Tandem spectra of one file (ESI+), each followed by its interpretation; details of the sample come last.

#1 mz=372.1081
> 50 %: 146.0603 [C9H8NO+]
10–50 %: 336.0873 [C19H14NO5+ loss of 2 H2O],209.0449 [C10H9O5+ loss of C9H9NO2],191.0343 [C10H7O4+ loss of C9H11NO3],165.0550 [C9H9O3+]
≤ 10 %: 318.0767 [C19H12NO4+ loss of 3 H2O],308.0926,295.0845,294.0768 [C17H12NO4+ loss of C2H6O3],292.0976 [C18H14NO3+ loss of CH4O4],286.0107,285.0106,266.0818,172.0397 [C10H6NO2+],134.0969,91.0581,73.0476
Result: C19H18NO7+; most likely C19H17NO7 as [M+H]+. No structure assigned. Confidence 0.80. Eluted at 589 s.

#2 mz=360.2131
> 50 %: 201.1238 [C9H17N2O3+ loss of C7H13NO3],86.0971 [C5H12N+],72.0816 [C4H10N+]
10–50 %: 155.1181 [C8H15N2O+],132.1022 [C6H14NO2+],117.0373,116.0710 [C5H10NO2+],104.0534,84.0814 [C5H10N+],70.0659 [C4H8N+]
≤ 10 %: 343.0934,229.1185 [C10H17N2O4+ loss of C6H13NO2],184.0972 [C9H14NO3+ loss of C7H16N2O3],130.0866 [C6H12NO2+],129.1026 [C6H13N2O+],114.0666 [C4H8N3O+],114.0553 [C5H8NO2+],74.0608
Result: C16H30N3O6+; most likely C16H29N3O6 as [M+H]+. No structure assigned. Confidence 0.95. Eluted at 587 s.

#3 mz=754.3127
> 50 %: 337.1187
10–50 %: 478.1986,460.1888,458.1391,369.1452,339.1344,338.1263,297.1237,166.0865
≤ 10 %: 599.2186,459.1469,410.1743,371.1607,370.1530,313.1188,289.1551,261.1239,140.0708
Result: Unknown. Eluted at 601 s.

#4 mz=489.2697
> 50 %: 169.0860 [C9H13O3+]
10–50 %: 227.1279 [C12H19O4+],209.1174 [C12H17O3+],191.1068 [C12H15O2+],181.1224 [C11H17O2+],167.1069 [C10H15O2+],163.1119 [C11H15O+],107.0859 [C8H11+]
≤ 10 %: 203.0489,185.1176 [C10H17O3+],145.1013,135.1171,121.1014 [C9H13+],113.0601,105.0703
Result: Ion formula C24H41O10+; adduct and structure open. Confidence 0.99. Eluted at 670 s.

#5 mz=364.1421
> 50 %: 229.0896 [C11H17O3S+ loss of C4H9NO4],225.1124 [C12H17O4+ loss of C3H9NO3S],122.0274 [C3H8NO2S+]
10–50 %: 328.1222 [C15H22NO5S+ loss of 2 H2O],310.1115 [C15H20NO4S+ loss of 3 H2O],282.1165 [C14H20NO3S+ loss of CH6O4],207.1020 [C12H15O3+ loss of C3H11NO4S],202.0173 [C7H8NO4S+ loss of C8H18O3],189.0915 [C12H13O2+ loss of C3H13NO5S],179.1070 [C11H15O2+ loss of C4H11NO5S],161.0964 [C11H13O+],156.0116 [C6H6NO2S+],133.1015 [C10H13+],76.0223 [C2H6NS+]
≤ 10 %: 300.1271 [C14H22NO4S+ loss of CH2O2 + H2O],264.1057 [C14H18NO2S+ loss of CH8O5],257.0846 [C12H17O4S+ loss of C3H9NO3],171.0806 [C12H11O+ loss of C3H15NO6S]
Result: C15H26NO7S+; most likely C15H25NO7S as [M+H]+. No structure assigned. Class: Carboxylic acids and derivatives. Confidence 0.97. Eluted at 597 s.

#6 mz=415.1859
> 50 %: 166.0864 [C9H12NO2+],162.0915 [C10H12NO+],120.0811 [C8H10N+]
10–50 %: 208.0973 [C11H14NO3+]
≤ 10 %: 190.0866 [C11H12NO2+],159.0920 [C10H11N2+]
Result: Ion formula C22H27N2O6+; adduct and structure open. Class: Carboxylic acids and derivatives. Confidence 0.98. Eluted at 638 s.
Possible structures for C11H13NO3 [2M+H]+ (probability): N-acetylphenylalanine, CC(=O)NC(Cc1ccccc1)C(=O)O: 0.30 | none of these: 0.70

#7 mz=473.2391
> 50 %: 211.1080 [C10H15N2O3+],70.0659 [C4H8N+]
10–50 %: 313.1551 [C18H21N2O3+ loss of C6H12N2O3],212.0921 [C10H14NO4+],183.1131 [C9H15N2O2+],86.0970 [C5H12N+]
≤ 10 %: 456.2136,341.1501,330.1814,251.1394 [C13H19N2O3+],245.1283,223.1444,217.1340 [C13H17N2O+],205.1186 [C8H17N2O4+],144.1020,138.0551 [C7H8NO2+],116.0709 [C5H10NO2+],114.0552 [C5H8NO2+]
Result: C24H33N4O6+; most likely C24H32N4O6 as [M+H]+. No structure assigned. Confidence 0.92. Eluted at 636 s.

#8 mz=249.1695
> 50 %: 213.1489 [C12H21O3+ loss of 2 H2O],195.1384 [C12H19O2+ loss of 3 H2O],167.1433 [C11H19O+ loss of CH6O4],149.1328 [C11H17+ loss of CH8O5],135.1171 [C10H15+ loss of C2H10O5],97.0654 [C6H9O+ loss of C6H16O4],95.0861 [C7H11+ loss of C5H14O5],81.0706 [C6H9+ loss of C6H16O5]
10–50 %: 177.1277 [C12H17O+ loss of H8O4],159.1171 [C12H15+ loss of H10O5],133.1015 [C10H13+ loss of C2H12O5],121.1015 [C9H13+ loss of C3H12O5],107.0860 [C8H11+ loss of C4H14O5],93.0705 [C7H9+ loss of C5H16O5],85.0655 [C5H9O+ loss of C7H16O4],83.0499 [C5H7O+ loss of C7H18O4],71.0500 [C4H7O+ loss of C8H18O4],67.0551 [C5H7+ loss of C7H18O5]
Result: C12H25O5+; most likely C12H24O5 as [M+H]+. No structure assigned. Confidence 0.99. Eluted at 602 s.
Possible structures for C12H24O5 [M+H]+ (probability): O=C(O)CCCCCCCCC(O)C(O)CO (in silico): 0.09 | O=C(O)CCCCCCCC(O)C(O)CCO (in silico): 0.03 | none of these: 0.88

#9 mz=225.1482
> 50 %: 207.1382 [C13H19O2+ loss of H2O],179.1432 [C12H19O+ loss of CH2O2],123.0807 [C8H11O+ loss of C5H10O2],95.0860 [C7H11+ loss of C6H10O3]
10–50 %: 207.1025,189.1277 [C13H17O+ loss of 2 H2O],165.0912 [C10H13O2+ loss of C3H8O],161.1327,161.0963 [C11H13O+ loss of C2H8O2],151.0756 [C9H11O2+ loss of C4H10O],147.1170 [C11H15+ loss of C2H6O3],137.1325,137.0962 [C9H13O+ loss of C4H8O2],135.1170 [C10H15+ loss of C3H6O3],121.1015 [C9H13+ loss of C4H8O3],119.0858 [C9H11+ loss of C4H10O3],111.0808 [C7H11O+ loss of C6H10O2],69.0706 [C5H9+ loss of C8H12O3]
Result: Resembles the [M+H-H2O]+ spectrum of 5-(6-Methyl-6-hydroxyheptyl)furan-2(5H)-one (CC(C)(O)CCCCCC1C=CC(=O)O1, m/z 195.1380); the precursor differs by +CH2O. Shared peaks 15, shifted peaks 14. That gives C13H21O3+. The scaffold is a hypothesis. Eluted at 661 s.

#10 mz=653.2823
> 50 %: 452.2188,311.1396
10–50 %: 338.1265,337.1189,312.1468 [C15H22NO6+],166.0865 [C9H12NO2+],164.0708 [C9H10NO2+]
≤ 10 %: 360.2004,359.1972,342.1899,341.1859,339.1341,313.1547,312.1797,287.1396,148.0759 [C9H10NO+],140.0708 [C7H10NO2+],116.0711 [C5H10NO2+]
Result: Formula C36H39F3N2O6 ([M+H]+), rings plus double bonds: 17. No structure assigned. Eluted at 593 s.

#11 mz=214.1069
> 50 %: 137.0599 [C8H9O2+ loss of C2H7NO2]
10–50 %: 196.1334,168.1020 [C9H14NO2+ loss of CH2O2]
≤ 10 %: 179.0706 [C10H11O3+ loss of H2O + NH3],153.0912 [C9H13O2+ loss of CH3NO2],151.0755,135.0808,125.0965,109.1016,109.0653 [C7H9O+ loss of C3H7NO3],107.0860 [C8H11+ loss of C2H5NO4],99.0446,95.0861,93.0705 [C7H9+ loss of C3H7NO4],81.0706
Result: C10H16NO4+; most likely C10H12O4 as [M+NH4]+. No structure assigned. Confidence 0.94. Eluted at 633 s.

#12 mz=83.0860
> 50 %: 55.0552 [C4H7+ loss of C2H4]
≤ 10 %: 83.0862 [precursor],71.0299,53.0395 [C4H5+ loss of C2H6]
Result: Ion formula C6H11+; adduct and structure open. Confidence 1.00. Eluted at 625 s.

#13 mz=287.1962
> 50 %: 182.1541 [C11H20NO+ loss of C3H7NO3],84.0814 [C5H10N+]
10–50 %: 189.1237 [C8H17N2O3+ loss of C6H10O],129.1025 [C6H13N2O+ loss of C8H14O3]
≤ 10 %: 245.1862 [C12H25N2O3+ loss of C2H2O],171.1131,142.0500,130.0865 [C6H12NO2+ loss of C8H15NO2],99.0809,86.0607
Result: C14H27N2O4+; most likely C14H26N2O4 as [M+H]+. No structure assigned. Class: Carboxylic acids and derivatives. Confidence 0.99. Eluted at 664 s.
Possible structures for C14H26N2O4 [M+H]+ (probability): CCCCCC(=O)NCCCCC(NC(C)=O)C(=O)O (in silico): 0.22 | none of these: 0.78

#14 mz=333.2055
> 50 %: 287.2010 [C19H27O2+ loss of CH2O2],269.1903 [C19H25O+ loss of CH2O2 + H2O]
10–50 %: 315.1960 [C20H27O3+ loss of H2O],297.1853 [C20H25O2+ loss of 2 H2O],259.2061,257.1904,251.1798 [C19H23+ loss of CH6O4],241.1953 [C18H25+ loss of C2H4O4],137.0963 [C9H13O+ loss of C11H16O3]
≤ 10 %: 239.1799,211.1487 [C16H19+ loss of C4H10O4],191.1069 [C12H15O2+ loss of C8H14O2],159.1171 [C12H15+ loss of C8H14O4],130.0655,124.0760,109.1016 [C8H13+],95.0861,81.0705
Result: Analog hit: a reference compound | C=CC1(C)CC(O)C2(CCC3C(C)(C(=O)O)CCCC3(C)C2=O)C1 | [M+H]+ | delta -2.0157 | -H2. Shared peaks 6, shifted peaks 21. Likely C20H28O4, observed as [M+H]+. The link is tentative. Eluted at 638 s.

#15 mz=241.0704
> 50 %: 223.0601 [C11H11O5+ loss of H2O]
10–50 %: 181.0498 [C9H9O4+ loss of C2H4O2]
≤ 10 %: 223.1313,205.1225,195.1385,177.1276,159.1171,157.0862 [C8H13O3+ loss of C3O3],143.0705,139.0755,129.0913,129.0550 [C6H9O3+ loss of C5H4O3],121.1015,111.0808 [C7H11O+ loss of C4H2O5],95.0861,93.0704,83.0488,69.0697
Result: C11H13O6+; most likely C11H12O6 as [M+H]+. No structure assigned. Confidence 0.92. Eluted at 663 s.

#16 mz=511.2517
> 50 %: 267.1204 [C12H20NaO5+]
10–50 %: 305.1136,213.1238
≤ 10 %: 86.0971,70.0659
Result: Ion formula C24H40NaO10+; adduct and structure open. Another ion of the same compound would help confirm this. Confidence 0.97. Eluted at 670 s.

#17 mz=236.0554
> 50 %: 236.0555 [precursor],208.0606 [C10H10NO4+ loss of CO]
10–50 %: 165.0913,125.0964
≤ 10 %: 221.0323,190.0497,162.0551 [C9H8NO2+ loss of C2H2O3],126.0997,97.1017
Result: C11H10NO5+; most likely C11H9NO5 as [M+H]+. No structure assigned. Confidence 0.97. Eluted at 600 s.

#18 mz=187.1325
> 50 %: 123.1171 [C9H15+ loss of CH2O2 + H2O]
10–50 %: 109.1016 [C8H13+ loss of C2H6O3],95.0861 [C7H11+ loss of C3H8O3],81.0706 [C6H9+ loss of C4H10O3]
≤ 10 %: 159.0809,151.1120 [C10H15O+ loss of 2 H2O],151.0757,141.0912,123.0809,109.0653 [C7H9O+ loss of C3H10O2],67.0551
Result: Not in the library, but it fragments like Geranic acid (CC(C)=CCCC(C)=CC(=O)O) offset by +18.0106 = +H2O. (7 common, 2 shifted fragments) That gives C10H19O3+. Suggests water added: a hydrated form, or a less dehydrated ion of the same compound. The formula is firmer than the structure. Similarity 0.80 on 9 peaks. Eluted at 593 s.

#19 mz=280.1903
> 50 %: 280.1913 [precursor]
10–50 %: 262.1807 [C16H24NO2+ loss of H2O],144.1022 [C7H14NO2+ loss of C9H12O]
≤ 10 %: 234.1845,234.1492 [C14H20NO2+ loss of C2H6O],227.1267,193.0433,188.1438 [C13H18N+ loss of C3H8O3],181.1228 [C11H17O2+ loss of C5H9NO],163.0392,150.0269,149.0238 [C8H5O3+ loss of C8H21N],139.0756 [C8H11O2+ loss of C8H15NO],120.0813 [C8H10N+ loss of C8H16O3],116.1075 [C6H14NO+ loss of C10H12O2],98.0970 [C6H12N+ loss of C10H14O3],84.0815 [C5H10N+ loss of C11H16O3],70.0659 [C4H8N+]
Result: C16H26NO3+; most likely C16H25NO3 as [M+H]+. No structure assigned. Confidence 0.84. Eluted at 592 s.

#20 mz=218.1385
> 50 %: 86.0971 [C5H12N+ loss of C5H8O4]
10–50 %: 172.1335 [C9H18NO2+ loss of CH2O2],155.1069 [C9H15O2+ loss of CH5NO2],132.1022 [C6H14NO2+ loss of C4H6O2],87.0447 [C4H7O2+ loss of C6H13NO2]
≤ 10 %: 174.0847,173.0814 [C8H13O4+ loss of C2H7N],172.1581,156.0739,155.0706 [C8H11O3+ loss of C2H9NO],130.0866,111.0446 [C6H7O2+ loss of C4H13NO2],97.0654 [C6H9O+ loss of C4H11NO3],95.0862 [C7H11+ loss of C3H9NO4],69.0708 [C5H9+ loss of C5H11NO4]
Result: Level 3: related to the [M+H]+ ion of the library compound, CCCCC(=O)NC(CC(C)C)C(=O)O, with +O -CH2 (+1.9793 Da). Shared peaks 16, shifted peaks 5. That gives C10H19NO4 ([M+H]+). The link is tentative. Eluted at 620 s.

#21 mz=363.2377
> 50 %: 291.1959 [C18H27O3+ loss of H8O4],273.1854 [C18H25O2+ loss of H10O5],125.0964 [C8H13O+],121.1015 [C9H13+]
10–50 %: 285.1853,263.2010 [C17H27O2+ loss of CH8O5],255.1748,251.0471,203.1281 [C10H19O4+ loss of C8H16O3],189.1126 [C9H17O4+ loss of C9H18O3],139.1120 [C9H15O+],119.0859 [C9H11+],107.0860 [C8H11+],97.1017 [C7H13+],95.0861 [C7H11+],93.0705 [C7H9+],81.0706 [C6H9+],79.0549 [C6H7+]
Result: C18H35O7+; most likely C18H34O7 as [M+H]+. No structure assigned. Confidence 0.98. Eluted at 672 s.

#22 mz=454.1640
> 50 %: 142.0266 [C6H6O4+•]
10–50 %: 271.0752,166.0865 [C9H12NO2+],120.0811 [C8H10N+],104.0533 [C4H10NS+],102.0554 [C4H8NO2+],84.0451 [C4H6NO+]
≤ 10 %: 321.0908 [C15H17N2O4S+ loss of C5H11NO3],307.0752 [C14H15N2O4S+ loss of C6H13NO3],277.1187,231.1129 [C13H15N2O2+],160.0429 [C6H10NO2S+],159.0589 [C6H11N2OS+],130.0501 [C5H8NO3+]
Result: C20H28N3O7S+; most likely C20H27N3O7S as [M+H]+. No structure assigned. Class: Polypeptides. Confidence 0.95. Eluted at 668 s.
Possible structures for C20H27N3O7S [M+H]+ (probability): CSCCC(NC=O)C(=O)NC(CCC(=O)O)C(=O)NC(Cc1ccccc1)C(=O)O (in silico): 0.21 | none of these: 0.79

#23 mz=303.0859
> 50 %: 285.0757 [C16H13O5+ loss of H2O],121.0287 [C7H5O2+ loss of C9H10O4]
10–50 %: 241.0860 [C15H13O3+ loss of CH2O3],239.0704 [C15H11O3+ loss of CH2O2 + H2O]
≤ 10 %: 267.0656 [C16H11O4+ loss of 2 H2O],223.0755 [C15H11O2+ loss of CH4O4],195.0809 [C14H11O+ loss of C2H4O5],147.0442 [C9H7O2+ loss of C7H8O4],131.0494 [C9H7O+ loss of C7H8O5]
Result: C16H15O6+; most likely C16H14O6 as [M+H]+. No structure assigned. Confidence 0.86. Eluted at 625 s.

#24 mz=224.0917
> 50 %: 164.0708 [C9H10NO2+ loss of C2H4O2]
10–50 %: 207.1136,182.0815 [C9H12NO3+ loss of C2H2O],178.0502 [C9H8NO3+ loss of C2H6O],122.0605 [C7H8NO+ loss of C4H6O3]
≤ 10 %: 224.0912 [precursor],206.0452
Result: C11H14NO4+; most likely C11H13NO4 as [M+H]+. No structure assigned. Class: Phenylpropanoic acids. Confidence 0.93. Eluted at 597 s.
Possible structures for C11H13NO4 [M+H]+ (probability): 3-(3-acetamido-4-hydroxyphenyl)propanoic acid, CC(=O)Nc1cc(CCC(=O)O)ccc1O: 0.25 | none of these: 0.75

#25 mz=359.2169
> 50 %: 245.1136 [C10H17N2O5+ loss of C7H14O],155.1181 [C8H15N2O+]
10–50 %: 345.1314,313.2128 [C16H29N2O4+ loss of CH2O2],227.1030 [C10H15N2O4+ loss of C7H16O2],203.1031 [C8H15N2O4+ loss of C9H16O2],201.1239 [C9H17N2O3+ loss of C8H14O3],142.0866 [C7H12NO2+],140.0708 [C7H10NO2+],128.0710 [C6H10NO2+],113.1078 [C6H13N2+],86.0971 [C5H12N+],84.0815 [C5H10N+],70.0660 [C4H8N+]
≤ 10 %: 215.1395 [C10H19N2O3+ loss of C7H12O3],199.1082 [C9H15N2O3+ loss of C8H16O3],116.0710 [C5H10NO2+],96.0814 [C6H10N+]
Result: C17H31N2O6+; most likely C17H30N2O6 as [M+H]+. No structure assigned. Class: Carboxylic acids and derivatives. Confidence 0.96. Eluted at 593 s.

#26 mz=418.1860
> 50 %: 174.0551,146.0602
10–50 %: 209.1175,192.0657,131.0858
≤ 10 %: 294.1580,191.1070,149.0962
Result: Unassigned. Eluted at 607 s.

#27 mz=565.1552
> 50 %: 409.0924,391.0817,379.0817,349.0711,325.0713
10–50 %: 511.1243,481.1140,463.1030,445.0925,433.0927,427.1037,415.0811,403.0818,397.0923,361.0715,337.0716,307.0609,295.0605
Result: Unknown. Eluted at 589 s.

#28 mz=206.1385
> 50 %: 189.1122 [C9H17O4+ loss of NH3],171.1017 [C9H15O3+ loss of H2O + NH3],125.0963 [C8H13O+ loss of CH7NO3]
10–50 %: 143.1068 [C8H15O2+ loss of CH5NO2],97.1016 [C7H13+ loss of C2H7NO4]
≤ 10 %: 188.0346,153.0912 [C9H13O2+ loss of 2 H2O + NH3],135.0806 [C9H11O+ loss of H9NO3],107.0859 [C8H11+ loss of CH9NO4],83.0861 [C6H11+ loss of C3H9NO4],55.0551 [C4H7+ loss of C5H13NO4]
Result: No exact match. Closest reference: Ambrosic acid, C=C(C(=O)O)C1CC2(C)C(=O)CCC23OC1CC3C ([M+NH4]+ 282.1700), shifted by -76.0313 (-C6H4). 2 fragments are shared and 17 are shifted. Ion C9H20NO4+, neutral C9H16O4. The formula is firmer than the structure. Eluted at 669 s.

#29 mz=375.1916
> 50 %: 375.1920 [precursor],329.1867 [C19H25N2O3+ loss of CH2O2]
10–50 %: 311.1760 [C19H23N2O2+ loss of CH2O2 + H2O],158.0604 [C10H8NO+],130.0656 [C9H8N+],125.0965 [C8H13O+],120.0812 [C8H10N+],116.0711 [C5H10NO2+],109.1017 [C8H13+],107.0861 [C8H11+],86.0971 [C5H12N+],84.0815 [C5H10N+],72.0816 [C4H10N+],70.0660 [C4H8N+],62.0615
≤ 10 %: 357.1807 [C20H25N2O4+ loss of H2O],109.0655 [C7H9O+],81.0706 [C6H9+]
Result: C20H27N2O5+; most likely C20H26N2O5 as [M+H]+. No structure assigned. Confidence 0.82. Eluted at 620 s.

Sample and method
Organism: Mus musculus
Instrument: Q-Exactive
Study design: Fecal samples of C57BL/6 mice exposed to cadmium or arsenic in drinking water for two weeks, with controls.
Strain: C57BL/6
Time: 2 weeks exposure
Method: nanoLC Q-Exactive positive DDA
Medium: drinking water
Material: feces
Study: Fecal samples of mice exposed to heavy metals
